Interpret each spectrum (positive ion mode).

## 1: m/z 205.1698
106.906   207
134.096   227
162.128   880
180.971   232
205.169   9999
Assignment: C13H21N2+; most likely C13H20N2 as [M+H]+. No structure assigned. Retention 4.4 min.
Peaks:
- 134.096: C9H12N+
- 162.128: C11H16N+
- 205.169: C13H21N2+ (precursor)

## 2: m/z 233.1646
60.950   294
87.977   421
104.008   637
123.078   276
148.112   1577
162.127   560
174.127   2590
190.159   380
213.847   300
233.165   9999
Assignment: Composition C14H21N2O+; not identified further. Retention 4.3 min.
Peaks:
- 148.112: C10H14N+
- 162.127: C11H16N+
- 174.127: C12H16N+
- 190.159: C13H20N+
- 233.165: C14H21N2O+ (precursor)

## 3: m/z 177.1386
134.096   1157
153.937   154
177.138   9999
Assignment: C11H17N2+; most likely C11H16N2 as [M+H]+. No structure assigned. Retention 3.6 min.
Peaks:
- 134.096: C9H12N+
- 177.138: C11H17N2+ (precursor)

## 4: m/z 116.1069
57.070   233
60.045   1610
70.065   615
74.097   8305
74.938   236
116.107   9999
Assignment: Composition C6H14NO+; not identified further. Retention 3.1 min.
Peaks:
- 60.045: C2H6NO+
- 70.065: C4H8N+
- 74.097: C4H12N+
- 116.107: C6H14NO+ (precursor)

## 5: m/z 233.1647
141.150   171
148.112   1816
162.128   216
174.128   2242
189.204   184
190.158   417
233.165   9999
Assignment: C14H21N2O+; most likely C14H20N2O as [M+H]+. No structure assigned. Retention 3.6 min.
Peaks:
- 148.112: C10H14N+
- 162.128: C11H16N+
- 174.128: C12H16N+
- 190.158: C13H20N+
- 233.165: C14H21N2O+ (precursor)

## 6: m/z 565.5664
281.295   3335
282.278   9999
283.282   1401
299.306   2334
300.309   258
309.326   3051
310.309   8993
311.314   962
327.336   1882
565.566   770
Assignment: C36H73N2O2+; most likely C36H72N2O2 as [M+H]+. No structure assigned. Class: Fatty Acyls. Retention 4.1 min.
Candidates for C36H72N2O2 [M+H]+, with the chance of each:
- N-[2-(hexadecanoylamino)ethyl]octadecanamide, CCCCCCCCCCCCCCCCCC(=O)NCCNC(=O)CCCCCCCCCCCCCCC (0.56)
- not listed (0.44)
Peaks:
- 281.295: C18H37N2+
- 282.278: C18H36NO+
- 299.306: C18H39N2O+
- 309.326: C20H41N2+
- 310.309: C20H40NO+
- 327.336: C20H43N2O+
- 565.566: C36H73N2O2+ (precursor)

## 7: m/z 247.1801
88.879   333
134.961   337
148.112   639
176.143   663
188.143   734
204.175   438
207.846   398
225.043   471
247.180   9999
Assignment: Composition C15H23N2O+; not identified further. Retention 3.1 min.
Peaks:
- 148.112: C10H14N+
- 176.143: C12H18N+
- 188.143: C13H18N+
- 204.175: C14H22N+
- 247.180: C15H23N2O+ (precursor)

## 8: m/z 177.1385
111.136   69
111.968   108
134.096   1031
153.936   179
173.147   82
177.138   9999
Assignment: C11H17N2+; most likely C11H16N2 as [M+H]+. No structure assigned. Retention 3.2 min.
Peaks:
- 134.096: C9H12N+
- 177.138: C11H17N2+ (precursor)

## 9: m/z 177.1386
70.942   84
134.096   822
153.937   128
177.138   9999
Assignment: C11H17N2+; most likely C11H16N2 as [M+H]+. No structure assigned. Retention 4.1 min.
Candidates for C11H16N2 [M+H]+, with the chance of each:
- 1-(3-Methylphenyl)piperazine, Cc1cccc(N2CCNCC2)c1 (0.07)
- Ortho-Methylphenylpiperazine, Cc1ccccc1N1CCNCC1 (0.07)
- 1-(4-methylphenyl)piperazine, Cc1ccc(N2CCNCC2)cc1 (0.04)
- not listed (0.82)
Peaks:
- 134.096: C9H12N+
- 177.138: C11H17N2+ (precursor)

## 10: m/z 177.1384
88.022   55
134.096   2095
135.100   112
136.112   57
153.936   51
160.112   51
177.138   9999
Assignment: C11H17N2+; most likely C11H16N2 as [M+H]+. No structure assigned. Retention 2.7 min.
Candidates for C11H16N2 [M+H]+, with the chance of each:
- 1-(3-Methylphenyl)piperazine, Cc1cccc(N2CCNCC2)c1 (0.16)
- 1-(4-methylphenyl)piperazine, Cc1ccc(N2CCNCC2)cc1 (0.06)
- not listed (0.78)
Peaks:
- 134.096: C9H12N+
- 177.138: C11H17N2+ (precursor)

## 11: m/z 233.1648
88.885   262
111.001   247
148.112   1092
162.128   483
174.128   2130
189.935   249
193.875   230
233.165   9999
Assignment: Composition C14H21N2O+; not identified further. Retention 4.1 min.
Peaks:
- 148.112: C10H14N+
- 162.128: C11H16N+
- 174.128: C12H16N+
- 233.165: C14H21N2O+ (precursor)

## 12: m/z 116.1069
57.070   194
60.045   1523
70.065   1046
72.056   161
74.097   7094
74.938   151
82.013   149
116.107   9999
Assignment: Composition C6H14NO+; not identified further. Class: Carboxylic acids and derivatives. Retention 2.9 min.
Peaks:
- 60.045: C2H6NO+
- 70.065: C4H8N+
- 74.097: C4H12N+
- 116.107: C6H14NO+ (precursor)

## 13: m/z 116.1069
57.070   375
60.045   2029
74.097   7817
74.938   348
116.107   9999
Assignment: Composition C6H14NO+; not identified further. Class: Carboxylic acids and derivatives. Retention 4.3 min.
Peaks:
- 57.070: C4H9+
- 60.045: C2H6NO+
- 74.097: C4H12N+
- 116.107: C6H14NO+ (precursor)

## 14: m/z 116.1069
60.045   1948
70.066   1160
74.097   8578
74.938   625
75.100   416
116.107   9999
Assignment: Composition C6H14NO+; not identified further. Class: Carboxylic acids and derivatives. Retention 3.5 min.
Peaks:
- 60.045: C2H6NO+
- 70.066: C4H8N+
- 74.097: C4H12N+
- 116.107: C6H14NO+ (precursor)

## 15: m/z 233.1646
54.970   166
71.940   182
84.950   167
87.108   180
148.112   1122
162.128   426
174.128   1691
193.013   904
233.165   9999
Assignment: Composition C14H21N2O+; not identified further. Retention 3.8 min.
Peaks:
- 148.112: C10H14N+
- 162.128: C11H16N+
- 174.128: C12H16N+
- 233.165: C14H21N2O+ (precursor)

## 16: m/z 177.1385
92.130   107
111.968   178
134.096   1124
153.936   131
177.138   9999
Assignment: C11H17N2+; most likely C11H16N2 as [M+H]+. No structure assigned. Retention 3.8 min.
Peaks:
- 134.096: C9H12N+
- 177.138: C11H17N2+ (precursor)

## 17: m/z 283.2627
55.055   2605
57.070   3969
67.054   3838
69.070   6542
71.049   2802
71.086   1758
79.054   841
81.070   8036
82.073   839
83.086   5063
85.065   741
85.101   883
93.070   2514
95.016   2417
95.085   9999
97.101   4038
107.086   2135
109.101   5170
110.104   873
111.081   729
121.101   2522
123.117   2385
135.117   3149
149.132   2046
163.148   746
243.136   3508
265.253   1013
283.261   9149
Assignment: C18H35O2+; most likely C18H34O2 as [M+H]+. No structure assigned. Retention 2.4 min.
Peaks:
- 55.055: C4H7+
- 57.070: C4H9+
- 67.054: C5H7+
- 69.070: C5H9+
- 71.049: C4H7O+
- 71.086: C5H11+
- 79.054: C6H7+
- 81.070: C6H9+
- 83.086: C6H11+
- 85.065: C5H9O+
- 85.101: C6H13+
- 93.070: C7H9+
- 95.085: C7H11+
- 97.101: C7H13+
- 107.086: C8H11+
- 109.101: C8H13+
- 111.081: C7H11O+
- 121.101: C9H13+
- 123.117: C9H15+
- 135.117: C10H15+
- 149.132: C11H17+
- 265.253: C18H33O+
- 283.261: C18H35O2+ (precursor)

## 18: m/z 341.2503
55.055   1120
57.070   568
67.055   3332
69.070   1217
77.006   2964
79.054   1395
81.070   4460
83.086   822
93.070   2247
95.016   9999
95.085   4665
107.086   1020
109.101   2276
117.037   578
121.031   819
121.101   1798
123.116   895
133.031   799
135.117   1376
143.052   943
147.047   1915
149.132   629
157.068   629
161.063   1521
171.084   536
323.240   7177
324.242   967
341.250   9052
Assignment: Formula only (level 4): ion C20H37O2S+; adduct uncertain. Retention 2.4 min.
Peaks:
- 55.055: C4H7+
- 57.070: C4H9+
- 67.055: C5H7+
- 69.070: C5H9+
- 77.006: C2H5OS+
- 79.054: C6H7+
- 81.070: C6H9+
- 83.086: C6H11+
- 93.070: C7H9+
- 95.016: C2H7O2S+
- 95.085: C7H11+
- 107.086: C8H11+
- 109.101: C8H13+
- 117.037: C5H9OS+
- 121.031: C4H9O2S+
- 121.101: C9H13+
- 123.116: C9H15+
- 133.031: C5H9O2S+
- 135.117: C10H15+
- 143.052: C7H11OS+
- 147.047: C6H11O2S+
- 149.132: C11H17+
- 157.068: C8H13OS+
- 161.063: C7H13O2S+
- 171.084: C9H15OS+
- 323.240: C20H35OS+
- 341.250: C20H37O2S+ (precursor)

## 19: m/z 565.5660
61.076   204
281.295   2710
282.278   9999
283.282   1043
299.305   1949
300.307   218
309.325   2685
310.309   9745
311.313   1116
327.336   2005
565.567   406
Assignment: C36H73N2O2+; most likely C36H72N2O2 as [M+H]+. No structure assigned. Class: Fatty Acyls. Retention 3.7 min.
Candidates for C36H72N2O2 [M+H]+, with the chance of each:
- N-[2-(hexadecanoylamino)ethyl]octadecanamide, CCCCCCCCCCCCCCCCCC(=O)NCCNC(=O)CCCCCCCCCCCCCCC (0.56)
- not listed (0.44)
Peaks:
- 281.295: C18H37N2+
- 282.278: C18H36NO+
- 299.305: C18H39N2O+
- 309.325: C20H41N2+
- 310.309: C20H40NO+
- 327.336: C20H43N2O+
- 565.567: C36H73N2O2+ (precursor)

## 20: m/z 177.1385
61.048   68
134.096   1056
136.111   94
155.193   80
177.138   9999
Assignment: C11H17N2+; most likely C11H16N2 as [M+H]+. No structure assigned. Retention 3.4 min.
Candidates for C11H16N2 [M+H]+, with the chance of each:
- 1-(3-Methylphenyl)piperazine, Cc1cccc(N2CCNCC2)c1 (0.17)
- not listed (0.83)
Peaks:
- 134.096: C9H12N+
- 177.138: C11H17N2+ (precursor)

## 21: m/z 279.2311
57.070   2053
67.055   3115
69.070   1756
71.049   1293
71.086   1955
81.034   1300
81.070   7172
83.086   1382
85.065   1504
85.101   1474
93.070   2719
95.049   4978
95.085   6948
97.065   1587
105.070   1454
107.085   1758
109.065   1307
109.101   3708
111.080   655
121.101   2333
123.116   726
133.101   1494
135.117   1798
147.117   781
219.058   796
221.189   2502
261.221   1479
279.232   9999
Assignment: Composition C18H31O2+; not identified further. Retention 2.4 min.
Peaks:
- 57.070: C4H9+
- 67.055: C5H7+
- 69.070: C5H9+
- 71.049: C4H7O+
- 71.086: C5H11+
- 81.034: C5H5O+
- 81.070: C6H9+
- 83.086: C6H11+
- 85.065: C5H9O+
- 85.101: C6H13+
- 93.070: C7H9+
- 95.049: C6H7O+
- 95.085: C7H11+
- 97.065: C6H9O+
- 105.070: C8H9+
- 107.085: C8H11+
- 109.065: C7H9O+
- 109.101: C8H13+
- 111.080: C7H11O+
- 121.101: C9H13+
- 123.116: C9H15+
- 133.101: C10H13+
- 135.117: C10H15+
- 147.117: C11H15+
- 221.189: C15H25O+
- 261.221: C18H29O+
- 279.232: C18H31O2+ (precursor)

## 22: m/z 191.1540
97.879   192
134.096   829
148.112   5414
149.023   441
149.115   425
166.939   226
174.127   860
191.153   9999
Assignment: C12H19N2+; most likely C12H18N2 as [M+H]+. No structure assigned. Retention 2.9 min.
Peaks:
- 134.096: C9H12N+
- 148.112: C10H14N+
- 174.127: C12H16N+
- 191.153: C12H19N2+ (precursor)

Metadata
Instrument: Q Exactive
Run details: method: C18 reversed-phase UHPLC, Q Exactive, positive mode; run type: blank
Title: SEED - Rat Cecum
Tags: SEED, CMI, rat, cecum
Repository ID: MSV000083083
